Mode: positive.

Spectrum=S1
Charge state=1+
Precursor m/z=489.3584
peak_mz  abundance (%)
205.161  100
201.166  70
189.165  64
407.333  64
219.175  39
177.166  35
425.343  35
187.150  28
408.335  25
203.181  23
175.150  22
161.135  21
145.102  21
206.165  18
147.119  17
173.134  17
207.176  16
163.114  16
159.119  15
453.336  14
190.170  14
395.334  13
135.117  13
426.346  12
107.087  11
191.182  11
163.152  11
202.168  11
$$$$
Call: [M+H]+ of C30H48O5. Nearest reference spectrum euscaphic acid, CC1CCC2(C(=O)O)CCC3(C)C(=CCC4C5(C)CC(O)C(O)C(C)(C)C5CCC43C)C2C1(C)O; the fit is partial, so an isomer is as likely. Could also be arjunic acid (CC1(C)CCC2(C(=O)O)CCC3(C)C(=CCC4C5(C)CC(O)C(O)C(C)(C)C5CCC43C)C2C1O). (Lipids and lipid-like molecules > Prenol lipids). It comes off at 324 s.
Peak formulas, by exact mass: 107.087 C8H11+; 135.117 C10H15+; 145.102 C11H13+; 147.119 C11H15+; 159.119 C12H15+; 161.135 C12H17+; 163.114 C11H15O+; 173.134 C13H17+; 175.150 C13H19+; 177.166 C13H21+; 187.150 C14H19+; 189.165 C14H21+; 191.182 C14H23+; 201.166 C15H21+; 205.161 C14H21O+; 207.176 C14H23O+; 219.175 C15H23O+; 407.333 C29H43O+ (loss of CH6O4); 425.343 C29H45O2+ (loss of CH2O2 + H2O)

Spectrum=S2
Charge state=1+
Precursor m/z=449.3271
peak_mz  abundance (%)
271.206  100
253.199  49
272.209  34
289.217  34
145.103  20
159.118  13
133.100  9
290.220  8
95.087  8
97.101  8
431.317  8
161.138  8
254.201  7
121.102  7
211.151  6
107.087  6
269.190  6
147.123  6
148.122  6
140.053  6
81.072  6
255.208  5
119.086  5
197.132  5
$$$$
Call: Likely formula C27H44O5 ([M+H]+, ion C27H45O5+). Class: Steroids and steroid derivatives. It comes off at 329 s.
Peak formulas, by exact mass: 81.072 C6H9+; 95.087 C7H11+; 97.101 C7H13+; 107.087 C8H11+; 119.086 C9H11+; 121.102 C9H13+; 145.103 C11H13+; 159.118 C12H15+; 197.132 C15H17+; 211.151 C16H19+; 271.206 C19H27O+; 289.217 C19H29O2+; 431.317 C27H43O4+ (loss of H2O)

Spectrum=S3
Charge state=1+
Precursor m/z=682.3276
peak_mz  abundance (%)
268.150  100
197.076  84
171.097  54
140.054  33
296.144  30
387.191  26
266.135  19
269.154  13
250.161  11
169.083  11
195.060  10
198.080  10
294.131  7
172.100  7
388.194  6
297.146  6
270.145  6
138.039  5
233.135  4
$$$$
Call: Likely formula C35H47N5O7S ([M+H]+, ion C35H48N5O7S+). It comes off at 342 s.
Possible structures for C35H47N5O7S [M+H]+ (probability): CC(C)c1nc(CN(C)C(=O)NC(C(=O)NC(Cc2ccccc2)CC(O)C(Cc2ccccc2)NC(=O)OCC(=O)O)C(C)C)cs1 (in silico) 0.19; CC(C)c1nc(CN(C)C(=O)NC(C(=O)NC(Cc2ccccc2)C(O)CC(Cc2ccccc2)NC(=O)OCC(=O)O)C(C)C)cs1 (in silico) 0.04; something else 0.77
Peak formulas, by exact mass: 138.039 C7H8NS+; 140.054 C7H10NS+; 171.097 C8H15N2S+; 195.060 C9H11N2OS+; 197.076 C9H13N2OS+

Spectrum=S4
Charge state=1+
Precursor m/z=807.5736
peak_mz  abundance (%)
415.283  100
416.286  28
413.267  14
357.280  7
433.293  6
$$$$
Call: Composition C48H80NaO8+; not identified further. Class: Steroids and steroid derivatives. It comes off at 354 s.
Peak formulas, by exact mass: 413.267 C24H38NaO4+; 415.283 C24H40NaO4+

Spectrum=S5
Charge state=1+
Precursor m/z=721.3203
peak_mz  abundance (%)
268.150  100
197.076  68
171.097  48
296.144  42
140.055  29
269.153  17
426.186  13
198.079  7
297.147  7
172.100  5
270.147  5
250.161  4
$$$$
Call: [M+H]+, C37H48N6O5S2, CC(C)c1nc(CN(C)C(=O)NC(C(=O)NC(Cc2ccccc2)CC(O)C(Cc2ccccc2)NC(=O)OCc2cncs2)C(C)C)cs1, Ritonavir [level 2]. Belongs to Carboxylic acids and derivatives. It comes off at 360 s.
Peak formulas, by exact mass: 140.055 C7H10NS+ from *Cc1csc(C(C)C)n1; 171.097 C8H15N2S+ from *N(C)Cc1csc(C(C)C)n1; 197.076 C9H13N2OS+ from *C(=O)N(C)Cc1csc(C(C)C)n1

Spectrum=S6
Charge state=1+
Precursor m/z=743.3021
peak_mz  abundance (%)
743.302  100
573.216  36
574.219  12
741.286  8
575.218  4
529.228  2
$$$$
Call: Ritonavir, C37H48N6O5S2, [M+Na]+, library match (level 2). SMILES CC(C)c1nc(CN(C)C(=O)NC(C(=O)NC(Cc2ccccc2)CC(O)C(Cc2ccccc2)NC(=O)OCc2cncs2)C(C)C)cs1. Class: Organic acids and derivatives / Carboxylic acids and derivatives. It comes off at 362 s.

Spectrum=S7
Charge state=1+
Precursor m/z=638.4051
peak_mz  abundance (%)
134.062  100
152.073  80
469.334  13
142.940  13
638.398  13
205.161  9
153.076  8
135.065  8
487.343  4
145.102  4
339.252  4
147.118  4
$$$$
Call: Likely formula C38H55NO7 ([M+H]+, ion C38H56NO7+). Class: Prenol lipids. It comes off at 369 s.
Possible structures for C38H55NO7 [M+H]+ (probability): CNc1ccccc1C(=O)OC1CC2(C)C(O)CC3(C)C(C(=O)CC4C5(C)CCC(O)C(C)(CO)C5CCC43C)C2CC1(C)C=O 0.44; CNc1ccccc1C(=O)OC1CC2(C)C(O)CC3(C)C4(C)CCC5C(C)(CO)C(O)CCC5(C)C4CC4OC43C2CC1(C)C=O 0.18; something else 0.38
Peak formulas, by exact mass: 134.062 C8H8NO+; 145.102 C11H13+; 147.118 C11H15+; 152.073 C8H10NO2+; 205.161 C14H21O+; 469.334 C30H45O4+

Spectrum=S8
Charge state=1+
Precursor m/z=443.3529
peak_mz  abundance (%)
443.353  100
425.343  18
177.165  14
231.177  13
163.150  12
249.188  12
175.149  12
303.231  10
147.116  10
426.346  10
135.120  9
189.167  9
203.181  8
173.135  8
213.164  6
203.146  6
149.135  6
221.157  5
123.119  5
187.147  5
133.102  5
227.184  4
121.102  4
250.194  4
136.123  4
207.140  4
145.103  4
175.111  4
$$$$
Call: Composition C29H47O3+; not identified further. It comes off at 389 s.
Peak formulas, by exact mass: 121.102 C9H13+; 123.119 C9H15+; 133.102 C10H13+; 135.120 C10H15+; 145.103 C11H13+; 149.135 C11H17+; 163.150 C12H19+; 173.135 C13H17+; 175.149 C13H19+; 177.165 C13H21+; 189.167 C14H21+; 203.146 C14H19O+; 203.181 C15H23+; 207.140 C13H19O2+; 213.164 C16H21+; 221.157 C14H21O2+; 227.184 C17H23+; 231.177 C16H23O+; 249.188 C16H25O2+; 425.343 C29H45O2+ (loss of H2O); 443.353 precursor

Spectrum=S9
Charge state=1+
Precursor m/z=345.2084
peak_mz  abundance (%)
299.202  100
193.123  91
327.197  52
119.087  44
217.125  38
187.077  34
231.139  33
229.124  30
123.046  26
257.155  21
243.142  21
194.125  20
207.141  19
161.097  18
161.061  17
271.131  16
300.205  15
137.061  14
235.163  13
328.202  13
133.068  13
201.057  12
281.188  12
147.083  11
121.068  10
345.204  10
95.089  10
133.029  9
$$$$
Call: C21H28O4, [M+H]+: 11-Nor-9-carboxy-.DELTA.9-THC or an isomer (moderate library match). CCCCCc1cc(O)c2c(c1)OC(C)(C)C1CCC(C(=O)O)=CC21. Compound class: Organoheterocyclic compounds > Benzopyrans. It comes off at 390 s.
Peak formulas, by exact mass: 119.087 C9H11+; 123.046 C7H7O2+; 147.083 C10H11O+; 161.097 C11H13O+; 187.077 C12H11O2+; 193.123 C12H17O2+; 217.125 C14H17O2+; 229.124 C15H17O2+; 231.139 C15H19O2+; 257.155 C17H21O2+ (loss of C4H8O2); 299.202 C20H27O2+ (loss of CH2O2); 327.197 C21H27O3+ (loss of H2O)

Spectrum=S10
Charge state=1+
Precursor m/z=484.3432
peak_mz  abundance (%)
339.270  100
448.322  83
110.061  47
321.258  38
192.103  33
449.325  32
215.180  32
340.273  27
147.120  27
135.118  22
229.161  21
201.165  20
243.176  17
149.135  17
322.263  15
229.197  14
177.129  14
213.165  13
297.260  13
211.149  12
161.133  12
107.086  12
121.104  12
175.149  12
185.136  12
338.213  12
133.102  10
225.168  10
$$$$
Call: Level 3: related to the [M+H]+ ion of Phe-DCA, CC(CCC(=O)NC(Cc1ccccc1)C(=O)O)C1CCC2C3CCC4CC(O)CCC4(C)C3CC(O)C12C, with -C3H4O (-56.0262 Da). 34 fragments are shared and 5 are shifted. So [M+H]+ of C30H45NO4. The scaffold is a hypothesis. It comes off at 392 s.
Peak formulas, by exact mass: 107.086 C8H11+; 110.061 C6H8NO+; 121.104 C9H13+; 133.102 C10H13+; 135.118 C10H15+; 147.120 C11H15+; 149.135 C11H17+; 161.133 C12H17+; 175.149 C13H19+; 177.129 C12H17O+; 185.136 C14H17+; 192.103 C11H14NO2+; 201.165 C15H21+; 211.149 C16H19+; 213.165 C16H21+; 215.180 C16H23+; 225.168 C17H21+; 229.161 C16H21O+; 229.197 C17H25+; 243.176 C17H23O+; 321.258 C24H33+; 339.270 C24H35O+; 448.322 C30H42NO2+ (loss of 2 H2O)

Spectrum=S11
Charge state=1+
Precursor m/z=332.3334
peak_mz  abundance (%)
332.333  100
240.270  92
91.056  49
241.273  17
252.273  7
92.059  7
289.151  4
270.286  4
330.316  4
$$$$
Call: [M]+ of C23H42N: Benzyl-dimethyl-tetradecylammonium, CCCCCCCCCCCCCC[N+](C)(C)Cc1ccccc1, or an isomer much like it. Class: Benzene and substituted derivatives. It comes off at 405 s.
Possible structures for C23H42N [M]+ (probability): Benzyl-dimethyl-tetradecylammonium, CCCCCCCCCCCCCC[N+](C)(C)Cc1ccccc1 0.96; something else 0.04
Peak formulas, by exact mass: 91.056 C7H7+; 240.270 C16H34N+ (loss of C7H8); 252.273 C17H34N+ (loss of C6H8); 332.333 precursor

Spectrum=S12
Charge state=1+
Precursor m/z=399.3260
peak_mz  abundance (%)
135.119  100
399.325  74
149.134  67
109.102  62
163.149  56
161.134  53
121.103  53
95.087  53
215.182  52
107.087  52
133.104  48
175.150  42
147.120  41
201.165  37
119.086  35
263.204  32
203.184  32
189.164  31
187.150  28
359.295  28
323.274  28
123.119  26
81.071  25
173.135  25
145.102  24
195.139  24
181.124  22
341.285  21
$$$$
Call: Composition C27H43O2+; not identified further. Class: Steroids and steroid derivatives. It comes off at 411 s.
Peak formulas, by exact mass: 81.071 C6H9+; 95.087 C7H11+; 107.087 C8H11+; 109.102 C8H13+; 119.086 C9H11+; 121.103 C9H13+; 123.119 C9H15+; 133.104 C10H13+; 135.119 C10H15+; 145.102 C11H13+; 147.120 C11H15+; 149.134 C11H17+; 161.134 C12H17+; 163.149 C12H19+; 173.135 C13H17+; 175.150 C13H19+; 181.124 C11H17O2+; 187.150 C14H19+; 189.164 C14H21+; 195.139 C12H19O2+; 201.165 C15H21+; 203.184 C15H23+; 215.182 C16H23+; 263.204 C17H27O2+; 323.274 C24H35+ (loss of C3H8O2); 341.285 C24H37O+ (loss of C3H6O); 359.295 C24H39O2+ (loss of C3H4)

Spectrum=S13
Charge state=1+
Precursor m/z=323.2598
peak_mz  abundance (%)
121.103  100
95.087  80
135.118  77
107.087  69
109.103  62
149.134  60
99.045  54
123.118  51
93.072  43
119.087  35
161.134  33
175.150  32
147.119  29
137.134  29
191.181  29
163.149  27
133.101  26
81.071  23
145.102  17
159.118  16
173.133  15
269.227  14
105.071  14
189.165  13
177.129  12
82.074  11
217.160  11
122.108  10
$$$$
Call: Composition C20H35O3+; not identified further. It comes off at 415 s.
Peak formulas, by exact mass: 81.071 C6H9+; 93.072 C7H9+; 95.087 C7H11+; 99.045 C5H7O2+; 105.071 C8H9+; 107.087 C8H11+; 109.103 C8H13+; 119.087 C9H11+; 121.103 C9H13+; 123.118 C9H15+; 133.101 C10H13+; 135.118 C10H15+; 137.134 C10H17+; 145.102 C11H13+; 147.119 C11H15+; 149.134 C11H17+; 159.118 C12H15+; 161.134 C12H17+; 163.149 C12H19+; 173.133 C13H17+; 175.150 C13H19+; 177.129 C12H17O+; 189.165 C14H21+; 191.181 C14H23+; 269.227 C20H29+ (loss of 3 H2O)

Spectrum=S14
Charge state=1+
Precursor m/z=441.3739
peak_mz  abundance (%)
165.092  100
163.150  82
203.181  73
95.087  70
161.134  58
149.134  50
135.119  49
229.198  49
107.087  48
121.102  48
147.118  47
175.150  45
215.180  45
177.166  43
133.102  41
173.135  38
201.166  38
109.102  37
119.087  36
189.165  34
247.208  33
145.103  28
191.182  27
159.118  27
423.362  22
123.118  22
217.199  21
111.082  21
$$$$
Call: Composition C30H49O2+; not identified further. Class: Prenol lipids. It comes off at 435 s.
Peak formulas, by exact mass: 95.087 C7H11+; 107.087 C8H11+; 109.102 C8H13+; 111.082 C7H11O+; 119.087 C9H11+; 121.102 C9H13+; 123.118 C9H15+; 133.102 C10H13+; 135.119 C10H15+; 145.103 C11H13+; 147.118 C11H15+; 149.134 C11H17+; 159.118 C12H15+; 161.134 C12H17+; 163.150 C12H19+; 165.092 C10H13O2+; 173.135 C13H17+; 175.150 C13H19+; 177.166 C13H21+; 189.165 C14H21+; 191.182 C14H23+; 201.166 C15H21+; 203.181 C15H23+; 215.180 C16H23+; 217.199 C16H25+; 229.198 C17H25+; 247.208 C17H27O+; 423.362 C30H47O+ (loss of H2O)

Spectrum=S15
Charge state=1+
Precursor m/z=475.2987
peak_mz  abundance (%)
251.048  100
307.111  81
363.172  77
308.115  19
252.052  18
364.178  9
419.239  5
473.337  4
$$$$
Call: Likely formula C28H43O4P ([M+H]+, ion C28H44O4P+). Class: Organic phosphoric acids and derivatives. It comes off at 464 s.
Possible structures for C28H43O4P [M+H]+ (probability): bis(2,4-ditert-butylphenyl) hydrogen phosphate, CC(C)(C)c1ccc(OP(=O)(O)Oc2ccc(C(C)(C)C)cc2C(C)(C)C)c(C(C)(C)C)c1 0.30; bis(2,6-ditert-butylphenyl) hydrogen phosphate, CC(C)(C)c1cccc(C(C)(C)C)c1OP(=O)(O)Oc1c(C(C)(C)C)cccc1C(C)(C)C 0.07; CC(C)(C)CC(C)(C)c1ccc(OP(=O)(O)Oc2ccc(C(C)(C)CC(C)(C)C)cc2)cc1 0.04; bis(3,5-ditert-butylphenyl) hydrogen phosphate, CC(C)(C)c1cc(OP(=O)(O)Oc2cc(C(C)(C)C)cc(C(C)(C)C)c2)cc(C(C)(C)C)c1 0.03; something else 0.56
Peak formulas, by exact mass: 251.048 C12H12O4P+; 307.111 C16H20O4P+; 363.172 C20H28O4P+; 419.239 C24H36O4P+ (loss of C4H8)

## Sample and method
Sample origin: Homo sapiens
Mass spectrometer: maXis
Preparation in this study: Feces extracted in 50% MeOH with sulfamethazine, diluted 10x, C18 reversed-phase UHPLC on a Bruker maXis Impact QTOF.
Sample: extract: 50% methanol; clinical group: HIV infection with opioid and methamphetamine addiction; treatment: no buffer; material: feces; method: C18 RP-UHPLC, Bruker maXis Impact
Project: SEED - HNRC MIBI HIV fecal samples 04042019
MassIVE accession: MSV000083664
